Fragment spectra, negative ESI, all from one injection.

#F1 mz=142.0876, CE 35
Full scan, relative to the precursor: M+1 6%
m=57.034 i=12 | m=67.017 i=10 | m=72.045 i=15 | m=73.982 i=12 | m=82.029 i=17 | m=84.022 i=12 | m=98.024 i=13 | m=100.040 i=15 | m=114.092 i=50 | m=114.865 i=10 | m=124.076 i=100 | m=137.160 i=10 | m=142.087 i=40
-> Composition C7H12NO2-; not identified further. Confidence 1.00. RT = 3.2 min.
Annotated peaks: 142.087 = C7H12NO2- (precursor); 124.076 = C7H10NO-; 114.092 = C6H12NO-; 100.040 = C4H6NO2-; 98.024 = C4H4NO2-; 82.029 = C4H4NO-; 72.045 = C3H6NO-; 57.034 = C3H5O-

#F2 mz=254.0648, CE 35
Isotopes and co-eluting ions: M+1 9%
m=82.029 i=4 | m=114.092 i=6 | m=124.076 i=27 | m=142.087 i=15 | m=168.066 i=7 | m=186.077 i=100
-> Ion C9H13NNaO6-, likely [M-H+HCOONa]- of C8H13NO4; structure open. Another ion of the same compound would help confirm this. Confidence 0.93. RT = 3.2 min.
Annotated peaks: 186.077 = C8H12NO4-; 168.066 = C8H10NO3-; 142.087 = C7H12NO2-; 124.076 = C7H10NO-; 114.092 = C6H12NO-; 82.029 = C4H4NO-

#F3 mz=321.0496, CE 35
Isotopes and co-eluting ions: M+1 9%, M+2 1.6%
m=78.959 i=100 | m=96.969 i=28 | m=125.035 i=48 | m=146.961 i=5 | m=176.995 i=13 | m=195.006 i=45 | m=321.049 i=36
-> Neutral formula C10H15N2O8P ([M-H]-); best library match Thymidine 5'-monophosphate, SMILES Cc1cn(C2CC(O)C(COP(=O)(O)O)O2)c(=O)[nH]c1=O. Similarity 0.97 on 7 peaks. RT = 3.6 min.
Annotated peaks: 321.049 = C10H14N2O8P- (precursor); 195.006 = C5H8O6P- (*C1CC(O)C(COP(=O)(O)O)O1); 176.995 = C5H6O5P-; 125.035 = C5H5N2O2- (*n1cc(C)c(=O)[nH]c1=O); 96.969 = H2O4P- dihydrogen phosphate; 78.959 = O3P- metaphosphate

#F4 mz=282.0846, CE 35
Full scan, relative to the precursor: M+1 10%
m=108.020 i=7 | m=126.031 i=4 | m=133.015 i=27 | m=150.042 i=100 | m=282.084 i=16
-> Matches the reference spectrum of Guanosine. Formula C10H13N5O5, ion [M-H]-, structure O1C(CO)C(O)C(O)C1n1cnc2c(=O)nc(N)[nH]c21. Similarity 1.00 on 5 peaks. RT = 4.0 min.
Annotated peaks: 282.084 = C10H12N5O5- (precursor); 150.042 = C5H4N5O- (*n1cnc2c(=O)nc(N)[nH]c21); 126.031 = C4H4N3O2-; 108.020 = C4H2N3O-

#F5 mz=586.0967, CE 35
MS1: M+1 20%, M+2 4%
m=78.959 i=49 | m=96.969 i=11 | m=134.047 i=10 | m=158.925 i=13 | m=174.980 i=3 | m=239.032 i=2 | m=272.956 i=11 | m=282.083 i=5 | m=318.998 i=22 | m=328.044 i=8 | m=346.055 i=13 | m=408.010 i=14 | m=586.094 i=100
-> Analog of Adenosine 5'-diphosphoribose (Nc1ncnc2c1ncn2C1OC(COP(=O)(O)OP(=O)(O)OCC(O)C(O)C(O)C=O)C(O)C1O); mass difference +28.0313, +C2H4. That gives C17H27N5O14P2 ([M-H]-). The formula is firmer than the structure. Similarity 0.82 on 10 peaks. RT = 4.0 min.
Annotated peaks: 586.094 = C17H26N5O14P2- (precursor); 272.956 = C5H7O9P2-; 239.032 = C7H12O7P-; 134.047 = C5H4N5-; 96.969 = H2O4P-; 78.959 = O3P-

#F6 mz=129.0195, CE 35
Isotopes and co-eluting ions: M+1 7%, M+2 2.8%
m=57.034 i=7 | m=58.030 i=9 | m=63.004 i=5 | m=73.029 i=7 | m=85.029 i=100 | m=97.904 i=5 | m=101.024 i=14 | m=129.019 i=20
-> Ion C5H5O4-, likely [M-H]- of C5H6O4; structure open. Confidence 0.97. RT = 4.1 min.
Candidates for C5H6O4 [M-H]-, with the chance of each: Citraconic acid, CC(=CC(=O)O)C(=O)O 0.37; 2-methyl-3,4-dioxobutanoic acid, CC(C(=O)O)C(=O)C=O 0.07; O=C1CCC(C(=O)O)O1 0.04; 2,5-dioxopentanoic acid, O=CCCC(=O)C(=O)O 0.04; not listed 0.48
Annotated peaks: 129.019 = C5H5O4- (precursor); 101.024 = C4H5O3-; 85.029 = C4H5O2-; 73.029 = C3H5O2-; 57.034 = C3H5O-

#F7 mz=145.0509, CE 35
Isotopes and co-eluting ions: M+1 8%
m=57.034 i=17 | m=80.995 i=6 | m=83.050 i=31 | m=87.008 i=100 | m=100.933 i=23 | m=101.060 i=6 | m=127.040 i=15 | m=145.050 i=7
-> Composition C6H9O4-; not identified further. Confidence 1.00. RT = 4.2 min.
Annotated peaks: 145.050 = C6H9O4- (precursor); 127.040 = C6H7O3-; 101.060 = C5H9O2-; 87.008 = C3H3O3-; 83.050 = C5H7O-; 57.034 = C3H5O-

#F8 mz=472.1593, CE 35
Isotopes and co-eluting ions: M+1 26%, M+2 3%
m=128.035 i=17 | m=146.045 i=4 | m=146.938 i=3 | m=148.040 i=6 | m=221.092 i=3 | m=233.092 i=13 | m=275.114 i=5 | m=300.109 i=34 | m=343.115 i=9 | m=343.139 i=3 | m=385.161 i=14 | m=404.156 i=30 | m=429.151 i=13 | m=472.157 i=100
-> Ion C20H22N7O7-, likely [M-H]- of C20H23N7O7; structure open. Confidence 0.97. RT = 4.3 min.
Candidates for C20H23N7O7 [M-H]-, with the chance of each: N=c1nc(O)c2c([nH]1)N=CC(CNc1ccc(C(=O)NC(CCC(=O)O)C(=O)O)cc1)N2CO 0.14; CN1C(=O)c2nc(N)nc(=O)n2CC1CNc1ccc(C(=O)NC(CCC(=O)O)C(=O)O)cc1 0.07; Nc1nc(O)c2c(n1)NC(CNc1ccc(C(=O)NC(CCC(=O)O)C(=O)O)cc1)CN2C=O 0.04; not listed 0.75
Annotated peaks: 472.157 = C20H22N7O7- (precursor); 429.151 = C19H21N6O6-; 404.156 = C18H22N5O6-; 385.161 = C18H21N6O4-; 343.115 = C15H15N6O4-; 300.109 = C14H14N5O3-; 275.114 = C13H15N4O3-; 233.092 = C12H13N2O3-; 221.092 = C11H13N2O3-; 148.040 = C8H6NO2-; 146.045 = C5H8NO4-; 128.035 = C5H6NO3-

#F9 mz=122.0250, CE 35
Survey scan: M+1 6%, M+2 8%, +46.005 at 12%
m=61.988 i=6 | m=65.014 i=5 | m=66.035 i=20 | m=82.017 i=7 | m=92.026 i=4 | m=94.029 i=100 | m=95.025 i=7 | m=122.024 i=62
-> Ion C6H4NO2-, likely [M-H]- of C6H5NO2; structure open. Confidence 0.98. RT = 4.9 min.
Candidates for C6H5NO2 [M-H]-, with the chance of each: 1H-pyrrole-2,5-dicarbaldehyde, O=Cc1ccc(C=O)[nH]1 0.11; 1H-pyrrole-2,4-dicarbaldehyde, O=Cc1c[nH]c(C=O)c1 0.11; 1H-pyrrole-2,3-dicarbaldehyde, O=Cc1cc[nH]c1C=O 0.04; not listed 0.74
Annotated peaks: 122.024 = C6H4NO2- (precursor); 94.029 = C5H4NO-; 66.035 = C4H4N-

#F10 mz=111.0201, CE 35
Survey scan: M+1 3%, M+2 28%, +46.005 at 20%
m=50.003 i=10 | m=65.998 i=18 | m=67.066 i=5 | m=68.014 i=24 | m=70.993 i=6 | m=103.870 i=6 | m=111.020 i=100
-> Ion C4H3N2O2-, likely [M-H]- of C4H4N2O2; structure open. Confidence 0.96. RT = 5.1 min.
Annotated peaks: 111.020 = C4H3N2O2- (precursor); 68.014 = C3H2NO-; 65.998 = C3NO-; 50.003 = C3N-

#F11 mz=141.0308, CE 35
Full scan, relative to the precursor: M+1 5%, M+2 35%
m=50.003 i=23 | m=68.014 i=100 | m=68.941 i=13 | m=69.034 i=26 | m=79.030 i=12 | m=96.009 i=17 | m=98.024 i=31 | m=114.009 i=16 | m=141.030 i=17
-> Ion C5H5N2O3-, likely [M-H]- of C5H6N2O3; structure open. Confidence 0.97. RT = 5.1 min.
Candidates for C5H6N2O3 [M-H]-, with the chance of each: 5-hydroxymethyluracil, OCc1cnc(O)nc1O 0.18; 1-(hydroxymethyl)pyrimidine-2,4-dione, O=c1ccn(CO)c(=O)[nH]1 0.03; not listed 0.79
Annotated peaks: 141.030 = C5H5N2O3- (precursor); 98.024 = C4H4NO2-; 96.009 = C4H2NO2-; 79.030 = C4H3N2-; 69.034 = C4H5O-; 68.014 = C3H2NO-; 50.003 = C3N-

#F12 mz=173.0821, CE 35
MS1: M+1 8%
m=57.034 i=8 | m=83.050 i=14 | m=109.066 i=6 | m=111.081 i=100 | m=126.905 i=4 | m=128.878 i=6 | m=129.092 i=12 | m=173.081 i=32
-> Ion C8H13O4-, likely [M-H]- of C8H14O4; structure open. Class: Fatty Acyls. Confidence 0.99. RT = 5.4 min.
Candidates for C8H14O4 [M-H]-, with the chance of each: Suberic acid, O=C(O)CCCCCCC(=O)O 0.43; not listed 0.57
Annotated peaks: 173.081 = C8H13O4- (precursor); 129.092 = C7H13O2-; 111.081 = C7H11O-; 109.066 = C7H9O-; 83.050 = C5H7O-; 57.034 = C3H5O-

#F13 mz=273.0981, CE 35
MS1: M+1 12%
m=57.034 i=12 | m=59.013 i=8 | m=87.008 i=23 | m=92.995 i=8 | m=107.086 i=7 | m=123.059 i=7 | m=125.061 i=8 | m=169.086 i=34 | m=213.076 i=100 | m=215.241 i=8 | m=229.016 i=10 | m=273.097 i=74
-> Composition C12H17O7-; not identified further. Confidence 0.99. RT = 5.4 min.
Annotated peaks: 273.097 = C12H17O7- (precursor); 213.076 = C10H13O5-; 169.086 = C9H13O3-; 125.061 = C7H9O2-; 107.086 = C8H11-; 87.008 = C3H3O3-; 59.013 = C2H3O2-; 57.034 = C3H5O-

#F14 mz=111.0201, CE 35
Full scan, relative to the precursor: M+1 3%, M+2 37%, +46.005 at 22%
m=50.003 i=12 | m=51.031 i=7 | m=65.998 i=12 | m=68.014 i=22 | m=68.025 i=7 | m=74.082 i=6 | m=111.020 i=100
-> Ion C4H3N2O2-, likely [M-H]- of C4H4N2O2; structure open. Confidence 0.94. RT = 5.7 min.
Candidates for C4H4N2O2 [M-H]-, with the chance of each: Uracil, O=c1cc[nH]c(=O)[nH]1 0.13; O=C1C=CC(=NO)N1 0.06; not listed 0.81
Annotated peaks: 111.020 = C4H3N2O2- (precursor); 68.014 = C3H2NO-; 65.998 = C3NO-; 50.003 = C3N-

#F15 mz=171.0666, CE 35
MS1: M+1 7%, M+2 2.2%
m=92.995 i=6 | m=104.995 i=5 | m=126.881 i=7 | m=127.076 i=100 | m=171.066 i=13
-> Ion C8H11O4-, likely [M-H]- of C8H12O4; structure open. Confidence 0.99. RT = 5.7 min.
Candidates for C8H12O4 [M-H]-, with the chance of each: 1,4-Cyclohexanedicarboxylic acid, O=C(O)C1CCC(C(=O)O)CC1 0.31; 1,3-Cyclohexanedicarboxylic acid, O=C(O)C1CCCC(C(=O)O)C1 0.06; cyclohexane-1,1-dicarboxylic acid, O=C(O)C1(C(=O)O)CCCCC1 0.05; 1,2-Cyclohexanedicarboxylic acid, O=C(O)C1CCCCC1C(=O)O 0.04; not listed 0.54
Annotated peaks: 171.066 = C8H11O4- (precursor); 127.076 = C7H11O2-

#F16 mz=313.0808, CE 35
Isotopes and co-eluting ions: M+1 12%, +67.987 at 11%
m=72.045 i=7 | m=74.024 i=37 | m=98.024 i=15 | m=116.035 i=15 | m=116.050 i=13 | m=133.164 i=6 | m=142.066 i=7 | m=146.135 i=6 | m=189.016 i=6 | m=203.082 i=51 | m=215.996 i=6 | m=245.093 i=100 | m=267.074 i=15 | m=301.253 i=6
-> Composition C14H14N2NaO5-; not identified further. Class: Carboxylic acids and derivatives. Another ion of the same compound would help confirm this. Confidence 0.97. RT = 5.7 min.
Annotated peaks: 267.074 = C13H12N2NaO3-; 245.093 = C13H13N2O3-; 203.082 = C11H11N2O2-; 189.016 = C8H6NaO4-; 142.066 = C10H8N-; 116.050 = C8H6N-; 116.035 = C4H6NO3-; 98.024 = C4H4NO2-; 74.024 = C2H4NO2-; 72.045 = C3H6NO-

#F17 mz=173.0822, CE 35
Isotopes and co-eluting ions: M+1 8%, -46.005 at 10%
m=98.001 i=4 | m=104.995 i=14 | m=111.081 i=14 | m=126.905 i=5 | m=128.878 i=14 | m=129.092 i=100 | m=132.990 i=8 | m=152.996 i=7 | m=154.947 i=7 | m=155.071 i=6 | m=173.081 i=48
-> Composition C8H13O4-; not identified further. Confidence 1.00. RT = 5.8 min.
Annotated peaks: 173.081 = C8H13O4- (precursor); 155.071 = C8H11O3-; 129.092 = C7H13O2-; 111.081 = C7H11O-

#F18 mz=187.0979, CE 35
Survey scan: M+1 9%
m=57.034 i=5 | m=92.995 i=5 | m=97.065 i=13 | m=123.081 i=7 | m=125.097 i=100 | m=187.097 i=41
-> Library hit: Azelaic acid; C9H16O4; [M-H]-; O=C(O)CCCCCCCC(=O)O. In shorthand, FA 9:1;O2. The isomer Aspinonene (CC(O)C=CC(O)(CO)C1OC1C) fits about as well. RT = 5.9 min.
Annotated peaks: 187.097 = C9H15O4- (precursor); 125.097 = C8H13O-; 123.081 = C8H11O-; 97.065 = C6H9O-; 57.034 = C3H5O-

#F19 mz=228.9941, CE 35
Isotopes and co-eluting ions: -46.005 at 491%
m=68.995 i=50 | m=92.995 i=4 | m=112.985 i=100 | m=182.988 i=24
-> Composition C4H3F6O4-; not identified further. Confidence 0.99. RT = 6.0 min.
Annotated peaks: 182.988 = C3HF6O2-; 112.985 = C2F3O2-; 92.995 = C3F3-; 68.995 = CF3-

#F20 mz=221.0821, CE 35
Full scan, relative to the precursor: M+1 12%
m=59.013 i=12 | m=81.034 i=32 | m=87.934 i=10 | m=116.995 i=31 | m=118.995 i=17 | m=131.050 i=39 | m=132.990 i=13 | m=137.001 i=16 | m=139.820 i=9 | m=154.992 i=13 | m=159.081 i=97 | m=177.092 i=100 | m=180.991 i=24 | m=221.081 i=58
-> Ion C12H13O4-, likely [M-H]- of C12H14O4; structure open. Confidence 0.99. RT = 6.0 min.
Annotated peaks: 221.081 = C12H13O4- (precursor); 177.092 = C11H13O2-; 159.081 = C11H11O-; 131.050 = C9H7O-; 81.034 = C5H5O-; 59.013 = C2H3O2-

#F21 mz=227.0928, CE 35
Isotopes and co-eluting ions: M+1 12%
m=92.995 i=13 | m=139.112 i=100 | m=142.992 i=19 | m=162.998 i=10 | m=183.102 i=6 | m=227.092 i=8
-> Ion C11H15O5-, likely [M-H]- of C11H16O5; structure open. Confidence 0.99. RT = 6.1 min.
Candidates for C11H16O5 [M-H]-, with the chance of each: CC1=CC(=O)OC1(O)CCC(C)CC(=O)O 0.07; not listed 0.93
Annotated peaks: 227.092 = C11H15O5- (precursor); 183.102 = C10H15O3-; 139.112 = C9H15O-

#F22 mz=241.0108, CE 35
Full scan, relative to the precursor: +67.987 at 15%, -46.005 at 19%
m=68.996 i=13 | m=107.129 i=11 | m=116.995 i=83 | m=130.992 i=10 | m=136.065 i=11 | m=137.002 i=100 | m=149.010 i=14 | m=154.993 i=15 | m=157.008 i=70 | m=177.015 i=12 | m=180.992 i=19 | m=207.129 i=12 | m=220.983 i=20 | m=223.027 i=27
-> Composition C6H4F7O2-; not identified further. Confidence 1.00. RT = 6.1 min.
Annotated peaks: 177.015 = C5H3F6-; 157.008 = C5H2F5-; 137.002 = C5HF4-; 116.995 = C5F3-; 68.996 = CF3-

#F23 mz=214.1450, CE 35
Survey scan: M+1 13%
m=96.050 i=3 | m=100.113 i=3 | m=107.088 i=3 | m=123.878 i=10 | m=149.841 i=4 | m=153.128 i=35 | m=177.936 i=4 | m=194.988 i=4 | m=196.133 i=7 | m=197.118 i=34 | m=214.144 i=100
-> Ion C11H20NO3-, likely [M-H]- of C11H21NO3; structure open. Confidence 0.96. RT = 6.1 min.
Candidates for C11H21NO3 [M-H]-, with the chance of each: 11-amino-11-oxoundecanoic acid, NC(=O)CCCCCCCCCC(=O)O (in silico) 0.15; not listed 0.85
Annotated peaks: 214.144 = C11H20NO3- (precursor); 197.118 = C11H17O3-; 196.133 = C11H18NO2-; 153.128 = C10H17O-; 100.113 = C6H14N-

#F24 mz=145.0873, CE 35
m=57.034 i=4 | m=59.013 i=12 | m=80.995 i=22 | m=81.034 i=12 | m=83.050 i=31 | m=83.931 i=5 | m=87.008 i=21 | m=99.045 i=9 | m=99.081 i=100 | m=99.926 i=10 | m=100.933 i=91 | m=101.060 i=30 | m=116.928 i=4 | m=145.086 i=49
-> Composition C7H13O3-; not identified further. Confidence 0.98. RT = 6.2 min.
Annotated peaks: 145.086 = C7H13O3- (precursor); 101.060 = C5H9O2-; 99.081 = C6H11O-; 99.045 = C5H7O2-; 87.008 = C3H3O3-; 83.050 = C5H7O-; 81.034 = C5H5O-; 59.013 = C2H3O2-; 57.034 = C3H5O-

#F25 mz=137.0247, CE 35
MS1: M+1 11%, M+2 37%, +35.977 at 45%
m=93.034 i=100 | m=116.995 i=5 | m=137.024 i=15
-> Ion C7H5O3-, likely [M-H]- of C7H6O3; structure open. Confidence 0.97. RT = 6.3 min.
Candidates for C7H6O3 [M-H]-, with the chance of each: 4-Hydroxybenzoic acid, O=C(O)c1ccc(O)cc1 0.47; Salicylic acid, O=C(O)c1ccccc1O 0.15; 3-oxocyclohexa-1,4-diene-1-carboxylic acid, O=C1C=CCC(C(=O)O)=C1 0.03; not listed 0.35
Annotated peaks: 137.024 = C7H5O3- (precursor); 93.034 = C6H5O-

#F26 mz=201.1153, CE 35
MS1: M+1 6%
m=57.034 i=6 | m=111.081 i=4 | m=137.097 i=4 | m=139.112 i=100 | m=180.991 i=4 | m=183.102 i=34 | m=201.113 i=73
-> Ion C10H17O4-, likely [M-H]- of C10H18O4; structure open. Confidence 0.90. RT = 6.3 min.
Candidates for C10H18O4 [M-H]-, with the chance of each: Sebacic acid, O=C(O)CCCCCCCCC(=O)O 0.16; not listed 0.84
Annotated peaks: 201.113 = C10H17O4- (precursor); 183.102 = C10H15O3-; 139.112 = C9H15O-; 137.097 = C9H13O-; 111.081 = C7H11O-; 57.034 = C3H5O-

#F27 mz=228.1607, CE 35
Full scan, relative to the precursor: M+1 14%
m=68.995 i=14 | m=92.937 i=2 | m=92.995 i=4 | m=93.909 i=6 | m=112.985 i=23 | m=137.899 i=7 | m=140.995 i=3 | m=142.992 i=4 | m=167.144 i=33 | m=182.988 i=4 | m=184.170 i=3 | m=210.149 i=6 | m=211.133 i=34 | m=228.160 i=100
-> Ion C12H22NO3-, likely [M-H]- of C12H23NO3; structure open. Confidence 0.99. RT = 6.5 min.
Candidates for C12H23NO3 [M-H]-, with the chance of each: 12-amino-12-oxododecanoic acid, NC(=O)CCCCCCCCCCC(=O)O (in silico) 0.17; not listed 0.83
Annotated peaks: 228.160 = C12H22NO3- (precursor); 211.133 = C12H19O3-; 210.149 = C12H20NO2-; 184.170 = C11H22NO-; 167.144 = C11H19O-

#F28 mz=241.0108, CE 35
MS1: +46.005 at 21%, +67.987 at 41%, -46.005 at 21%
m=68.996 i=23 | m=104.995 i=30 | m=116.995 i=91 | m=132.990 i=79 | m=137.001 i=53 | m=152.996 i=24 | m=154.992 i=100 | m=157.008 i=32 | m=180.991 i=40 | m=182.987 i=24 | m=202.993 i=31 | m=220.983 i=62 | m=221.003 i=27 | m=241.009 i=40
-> Composition C6H4F7O2-; not identified further. Confidence 0.97. RT = 6.6 min.
Annotated peaks: 241.009 = C6H4F7O2- (precursor); 221.003 = C6H3F6O2-; 202.993 = C6HF6O-; 182.987 = C3HF6O2-; 157.008 = C5H2F5-; 154.992 = C5F5-; 152.996 = C5HF4O-; 137.001 = C5HF4-; 116.995 = C5F3-; 104.995 = C4F3-; 68.996 = CF3-

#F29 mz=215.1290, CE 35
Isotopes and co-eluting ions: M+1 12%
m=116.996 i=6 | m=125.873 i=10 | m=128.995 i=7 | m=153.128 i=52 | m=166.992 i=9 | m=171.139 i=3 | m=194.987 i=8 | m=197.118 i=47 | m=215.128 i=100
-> Ion C11H19O4-, likely [M-H]- of C11H20O4; structure open. Class: Fatty Acyls. Confidence 0.99. RT = 6.7 min.
Candidates for C11H20O4 [M-H]-, with the chance of each: Undecanedioic acid, O=C(O)CCCCCCCCCC(=O)O 0.29; not listed 0.71
Annotated peaks: 215.128 = C11H19O4- (precursor); 197.118 = C11H17O3-; 171.139 = C10H19O2-; 153.128 = C10H17O-

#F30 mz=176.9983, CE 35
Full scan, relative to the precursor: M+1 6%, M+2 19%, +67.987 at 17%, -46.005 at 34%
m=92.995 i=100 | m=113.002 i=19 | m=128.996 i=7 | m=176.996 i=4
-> Composition C4H2F5O2-; not identified further. Confidence 0.99. RT = 6.8 min.
Annotated peaks: 176.996 = C4H2F5O2- (precursor); 128.996 = C3HF4O-; 113.002 = C3HF4-; 92.995 = C3F3-

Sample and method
Species: Homo sapiens
Mass spectrometer: Thermo Orbitrap Fusion Lumos Tribrid
Material: pre-infusion CD19 CAR-T cells
Clinical group: leukemia
Method: reversed-phase negative mode
This injection: outcome: Long term responders; sample source: CAR-T cells
Data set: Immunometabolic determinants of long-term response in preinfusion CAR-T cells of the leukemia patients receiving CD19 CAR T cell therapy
